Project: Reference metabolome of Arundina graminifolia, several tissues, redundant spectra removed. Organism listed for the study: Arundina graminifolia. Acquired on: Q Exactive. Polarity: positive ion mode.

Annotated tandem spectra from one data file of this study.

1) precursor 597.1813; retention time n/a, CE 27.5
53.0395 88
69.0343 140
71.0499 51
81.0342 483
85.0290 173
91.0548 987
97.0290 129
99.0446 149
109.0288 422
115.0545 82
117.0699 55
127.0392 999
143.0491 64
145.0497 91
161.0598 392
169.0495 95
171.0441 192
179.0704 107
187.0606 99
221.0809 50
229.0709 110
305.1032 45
Ion formula C27H33O15+; adduct and structure open.
Peaks: 53.0395 = C4H5+; 69.0343 = C4H5O+; 71.0499 = C4H7O+; 81.0342 = C5H5O+; 85.0290 = C4H5O2+; 91.0548 = C7H7+; 97.0290 = C5H5O2+; 99.0446 = C5H7O2+; 109.0288 = C6H5O2+; 115.0545 = C9H7+; 117.0699 = C9H9+; 127.0392 = C6H7O3+; 143.0491 = C10H7O+; 145.0497 = C6H9O4+; 161.0598 = C10H9O2+; 169.0495 = C8H9O4+; 171.0441 = C11H7O2+; 179.0704 = C10H11O3+; 187.0606 = C8H11O5+; 221.0809 = C12H13O4+; 229.0709 = C10H13O6+; 305.1032 = C16H17O6+

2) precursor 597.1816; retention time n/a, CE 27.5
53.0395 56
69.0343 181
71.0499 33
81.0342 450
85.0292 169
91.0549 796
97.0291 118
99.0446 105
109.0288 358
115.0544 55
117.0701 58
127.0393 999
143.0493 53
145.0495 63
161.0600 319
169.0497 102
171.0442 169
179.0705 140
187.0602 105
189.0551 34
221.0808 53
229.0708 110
Ion formula C27H33O15+; adduct and structure open.
Peaks: 53.0395 = C4H5+; 69.0343 = C4H5O+; 81.0342 = C5H5O+; 85.0292 = C4H5O2+; 91.0549 = C7H7+; 97.0291 = C5H5O2+; 99.0446 = C5H7O2+; 109.0288 = C6H5O2+; 115.0544 = C9H7+; 117.0701 = C9H9+; 127.0393 = C6H7O3+; 143.0493 = C10H7O+; 145.0495 = C6H9O4+; 161.0600 = C10H9O2+; 169.0497 = C8H9O4+; 171.0442 = C11H7O2+; 179.0705 = C10H11O3+; 187.0602 = C8H11O5+; 221.0808 = C12H13O4+; 229.0708 = C10H13O6+

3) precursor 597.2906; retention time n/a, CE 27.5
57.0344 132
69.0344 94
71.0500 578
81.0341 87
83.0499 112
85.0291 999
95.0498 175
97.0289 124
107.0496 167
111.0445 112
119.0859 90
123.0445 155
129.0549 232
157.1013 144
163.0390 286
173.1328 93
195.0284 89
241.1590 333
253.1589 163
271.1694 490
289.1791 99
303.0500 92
Ion formula C30H45O12+; adduct and structure open.
Peaks: 57.0344 = C3H5O+; 69.0344 = C4H5O+; 71.0500 = C4H7O+; 81.0341 = C5H5O+; 83.0499 = C5H7O+; 85.0291 = C4H5O2+; 95.0498 = C6H7O+; 97.0289 = C5H5O2+; 107.0496 = C7H7O+; 111.0445 = C6H7O2+; 119.0859 = C9H11+; 123.0445 = C7H7O2+; 129.0549 = C6H9O3+; 157.1013 = C12H13+; 163.0390 = C9H7O3+; 173.1328 = C13H17+; 195.0284 = C9H7O5+; 241.1590 = C17H21O+; 253.1589 = C18H21O+; 271.1694 = C18H23O2+; 303.0500 = C15H11O7+

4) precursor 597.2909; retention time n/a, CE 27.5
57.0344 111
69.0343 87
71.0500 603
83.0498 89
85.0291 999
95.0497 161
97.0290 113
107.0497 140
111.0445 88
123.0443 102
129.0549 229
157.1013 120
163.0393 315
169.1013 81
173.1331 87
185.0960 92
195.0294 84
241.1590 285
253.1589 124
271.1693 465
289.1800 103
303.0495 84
Ion formula C30H45O12+; adduct and structure open.
Peaks: 57.0344 = C3H5O+; 69.0343 = C4H5O+; 71.0500 = C4H7O+; 83.0498 = C5H7O+; 85.0291 = C4H5O2+; 95.0497 = C6H7O+; 97.0290 = C5H5O2+; 107.0497 = C7H7O+; 111.0445 = C6H7O2+; 123.0443 = C7H7O2+; 129.0549 = C6H9O3+; 157.1013 = C12H13+; 163.0393 = C9H7O3+; 169.1013 = C13H13+; 173.1331 = C13H17+; 185.0960 = C13H13O+; 195.0294 = C9H7O5+; 241.1590 = C17H21O+; 253.1589 = C18H21O+; 271.1693 = C18H23O2+; 289.1800 = C18H25O3+

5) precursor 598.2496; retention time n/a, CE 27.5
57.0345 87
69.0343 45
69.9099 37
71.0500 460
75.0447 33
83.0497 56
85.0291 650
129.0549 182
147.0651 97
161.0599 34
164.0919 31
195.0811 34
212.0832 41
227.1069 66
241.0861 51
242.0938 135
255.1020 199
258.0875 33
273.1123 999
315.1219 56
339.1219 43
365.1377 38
C28H40NO13+; most likely C28H36O13 as [M+NH4]+. No structure assigned.
Peaks: 57.0345 = C3H5O+; 69.0343 = C4H5O+; 71.0500 = C4H7O+; 83.0497 = C5H7O+; 85.0291 = C4H5O2+; 129.0549 = C6H9O3+; 147.0651 = C6H11O4+; 227.1069 = C15H15O2+; 241.0861 = C15H13O3+; 242.0938 = C15H14O3+•; 255.1020 = C16H15O3+; 273.1123 = C16H17O4+

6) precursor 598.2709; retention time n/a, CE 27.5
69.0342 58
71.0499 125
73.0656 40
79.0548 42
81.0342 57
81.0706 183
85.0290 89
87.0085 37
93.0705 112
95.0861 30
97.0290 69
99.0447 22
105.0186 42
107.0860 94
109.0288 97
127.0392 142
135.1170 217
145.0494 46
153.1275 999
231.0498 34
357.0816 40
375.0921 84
C25H44NO15+; most likely C25H40O15 as [M+NH4]+. No structure assigned.
Peaks: 69.0342 = C4H5O+; 71.0499 = C4H7O+; 73.0656 = C4H9O+; 79.0548 = C6H7+; 81.0342 = C5H5O+; 81.0706 = C6H9+; 85.0290 = C4H5O2+; 93.0705 = C7H9+; 97.0290 = C5H5O2+; 105.0186 = C3H5O4+; 107.0860 = C8H11+; 109.0288 = C6H5O2+; 127.0392 = C6H7O3+; 135.1170 = C10H15+; 145.0494 = C6H9O4+; 153.1275 = C10H17O+

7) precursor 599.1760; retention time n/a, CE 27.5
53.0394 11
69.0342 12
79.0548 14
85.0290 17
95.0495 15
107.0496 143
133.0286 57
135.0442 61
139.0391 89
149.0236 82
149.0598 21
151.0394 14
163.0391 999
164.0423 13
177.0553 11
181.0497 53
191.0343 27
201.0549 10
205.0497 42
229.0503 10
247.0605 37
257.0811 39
Ion formula C30H31O13+; adduct and structure open.
Peaks: 107.0496 = C7H7O+; 133.0286 = C8H5O2+; 135.0442 = C8H7O2+; 139.0391 = C7H7O3+; 149.0236 = C8H5O3+; 163.0391 = C9H7O3+; 181.0497 = C9H9O4+; 205.0497 = C11H9O4+

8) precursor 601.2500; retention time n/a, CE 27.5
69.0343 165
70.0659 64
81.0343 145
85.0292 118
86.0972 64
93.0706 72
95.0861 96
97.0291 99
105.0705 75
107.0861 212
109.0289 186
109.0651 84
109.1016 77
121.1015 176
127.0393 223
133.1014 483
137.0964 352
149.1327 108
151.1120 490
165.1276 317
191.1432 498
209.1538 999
Ion formula C28H41O14+; adduct and structure open.
Peaks: 69.0343 = C4H5O+; 81.0343 = C5H5O+; 85.0292 = C4H5O2+; 93.0706 = C7H9+; 95.0861 = C7H11+; 97.0291 = C5H5O2+; 105.0705 = C8H9+; 107.0861 = C8H11+; 109.0289 = C6H5O2+; 109.0651 = C7H9O+; 109.1016 = C8H13+; 121.1015 = C9H13+; 127.0393 = C6H7O3+; 133.1014 = C10H13+; 137.0964 = C9H13O+; 149.1327 = C11H17+; 151.1120 = C10H15O+; 165.1276 = C11H17O+; 191.1432 = C13H19O+; 209.1538 = C13H21O2+

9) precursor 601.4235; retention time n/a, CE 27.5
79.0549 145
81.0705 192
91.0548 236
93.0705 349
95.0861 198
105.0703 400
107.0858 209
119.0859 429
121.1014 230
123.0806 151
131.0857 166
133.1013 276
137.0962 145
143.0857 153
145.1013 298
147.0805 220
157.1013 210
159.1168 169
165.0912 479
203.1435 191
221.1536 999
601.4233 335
Ion formula C40H57O4+; adduct and structure open. Likely class: Prenol lipids.
Peaks: 79.0549 = C6H7+; 81.0705 = C6H9+; 91.0548 = C7H7+; 93.0705 = C7H9+; 95.0861 = C7H11+; 105.0703 = C8H9+; 107.0858 = C8H11+; 119.0859 = C9H11+; 121.1014 = C9H13+; 123.0806 = C8H11O+; 131.0857 = C10H11+; 133.1013 = C10H13+; 137.0962 = C9H13O+; 143.0857 = C11H11+; 145.1013 = C11H13+; 147.0805 = C10H11O+; 157.1013 = C12H13+; 159.1168 = C12H15+; 165.0912 = C10H13O2+; 203.1435 = C14H19O+; 221.1536 = C14H21O2+; 601.4233 = precursor

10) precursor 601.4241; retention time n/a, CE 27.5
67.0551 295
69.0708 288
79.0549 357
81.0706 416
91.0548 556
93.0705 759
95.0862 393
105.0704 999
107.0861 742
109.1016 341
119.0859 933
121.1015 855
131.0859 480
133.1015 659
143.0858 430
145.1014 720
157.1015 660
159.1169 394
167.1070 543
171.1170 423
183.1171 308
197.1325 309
Ion formula C40H57O4+; adduct and structure open. Likely class: Prenol lipids.
Peaks: 67.0551 = C5H7+; 69.0708 = C5H9+; 79.0549 = C6H7+; 81.0706 = C6H9+; 91.0548 = C7H7+; 93.0705 = C7H9+; 95.0862 = C7H11+; 105.0704 = C8H9+; 107.0861 = C8H11+; 109.1016 = C8H13+; 119.0859 = C9H11+; 121.1015 = C9H13+; 131.0859 = C10H11+; 133.1015 = C10H13+; 143.0858 = C11H11+; 145.1014 = C11H13+; 157.1015 = C12H13+; 159.1169 = C12H15+; 167.1070 = C10H15O2+; 171.1170 = C13H15+; 183.1171 = C14H15+; 197.1325 = C15H17+

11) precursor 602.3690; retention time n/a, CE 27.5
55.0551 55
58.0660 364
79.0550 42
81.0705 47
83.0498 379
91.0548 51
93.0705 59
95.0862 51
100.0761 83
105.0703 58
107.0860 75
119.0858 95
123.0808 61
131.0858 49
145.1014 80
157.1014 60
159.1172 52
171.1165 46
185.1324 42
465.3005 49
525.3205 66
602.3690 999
Ion formula C34H52NO8+; adduct and structure open.
Peaks: 55.0551 = C4H7+; 79.0550 = C6H7+; 81.0705 = C6H9+; 83.0498 = C5H7O+; 91.0548 = C7H7+; 93.0705 = C7H9+; 95.0862 = C7H11+; 105.0703 = C8H9+; 107.0860 = C8H11+; 119.0858 = C9H11+; 123.0808 = C8H11O+; 131.0858 = C10H11+; 145.1014 = C11H13+; 157.1014 = C12H13+; 159.1172 = C12H15+; 171.1165 = C13H15+; 185.1324 = C14H17+; 465.3005 = C30H41O4+; 602.3690 = precursor

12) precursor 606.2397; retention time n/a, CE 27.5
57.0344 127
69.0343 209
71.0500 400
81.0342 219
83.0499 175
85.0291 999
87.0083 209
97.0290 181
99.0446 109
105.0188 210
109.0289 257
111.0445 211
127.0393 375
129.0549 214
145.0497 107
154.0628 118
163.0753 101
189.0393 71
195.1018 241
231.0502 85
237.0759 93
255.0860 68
C26H40NO15+; most likely C26H36O15 as [M+NH4]+. No structure assigned. Likely class: Organooxygen compounds.
Peaks: 57.0344 = C3H5O+; 69.0343 = C4H5O+; 71.0500 = C4H7O+; 81.0342 = C5H5O+; 83.0499 = C5H7O+; 85.0291 = C4H5O2+; 87.0083 = C3H3O3+; 97.0290 = C5H5O2+; 99.0446 = C5H7O2+; 105.0188 = C3H5O4+; 109.0289 = C6H5O2+; 111.0445 = C6H7O2+; 127.0393 = C6H7O3+; 129.0549 = C6H9O3+; 145.0497 = C6H9O4+; 154.0628 = C8H10O3+•; 163.0753 = C10H11O2+; 189.0393 = C7H9O6+; 195.1018 = C11H15O3+; 231.0502 = C9H11O7+; 237.0759 = C12H13O5+
